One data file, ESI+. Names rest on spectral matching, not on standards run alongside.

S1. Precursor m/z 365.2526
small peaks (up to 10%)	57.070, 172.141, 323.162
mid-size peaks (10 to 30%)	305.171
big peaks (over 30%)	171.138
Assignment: Main product ions: 171.138 C10H19O2+, 57.070 C4H9+. C18H37O7+; most likely C18H36O7 as [M+H]+. No structure assigned. Confidence 0.98. Eluted at 307 s.
Candidates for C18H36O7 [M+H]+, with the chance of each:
  0.18 CCCCCCCC(=O)OCCOCCOCCOCCOCCO
  0.16 CCCCC(CC)C(=O)OCCOCCOCCOCCOCCO
  0.66 none of these

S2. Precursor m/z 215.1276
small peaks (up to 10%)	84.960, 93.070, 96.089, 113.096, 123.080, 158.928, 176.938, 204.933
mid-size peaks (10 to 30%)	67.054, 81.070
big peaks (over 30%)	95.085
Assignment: Fragment formulas: 95.085 C7H11+, 81.070 C6H9+, 67.054 C5H7+. C11H19O4+; most likely C11H18O4 as [M+H]+. No structure assigned. Confidence 0.91. Eluted at 266 s.

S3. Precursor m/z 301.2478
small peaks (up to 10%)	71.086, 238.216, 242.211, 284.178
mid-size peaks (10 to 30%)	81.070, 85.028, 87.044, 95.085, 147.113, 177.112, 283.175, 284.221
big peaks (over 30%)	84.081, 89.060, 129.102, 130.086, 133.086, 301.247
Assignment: C16H32N2O3, [M+H]+: Lys-C10:0 or an isomer (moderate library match). CCCCCCCCCC(=O)NC(CCCCN)C(=O)O. Eluted at 263 s.

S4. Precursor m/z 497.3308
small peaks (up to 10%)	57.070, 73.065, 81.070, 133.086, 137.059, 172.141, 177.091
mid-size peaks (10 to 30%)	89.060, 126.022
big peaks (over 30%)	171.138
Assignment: Peaks explained: 177.091 C11H13O2+, 171.138 C10H19O2+, 137.059 C8H9O2+, 89.060 C4H9O2+, 73.065 C4H9O+, 57.070 C4H9+. Ion formula C24H49O10+; adduct and structure open. Confidence 0.95. Eluted at 311 s.

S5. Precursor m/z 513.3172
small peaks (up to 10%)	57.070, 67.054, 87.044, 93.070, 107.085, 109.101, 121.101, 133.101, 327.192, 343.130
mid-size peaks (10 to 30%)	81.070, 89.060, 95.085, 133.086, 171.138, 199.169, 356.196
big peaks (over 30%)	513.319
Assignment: Ion formula C29H46NaO6+; adduct and structure open. This ion alone may not settle the call. Confidence 0.91. Eluted at 315 s.

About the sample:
Source: Homo sapiens
MS platform: Q Exactive
Study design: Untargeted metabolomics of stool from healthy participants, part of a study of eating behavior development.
Method: C18 RP-UHPLC, Q Exactive, positive mode
Clinical group: healthy
Extract: ethanol-water (9:1)
Material: stool
Data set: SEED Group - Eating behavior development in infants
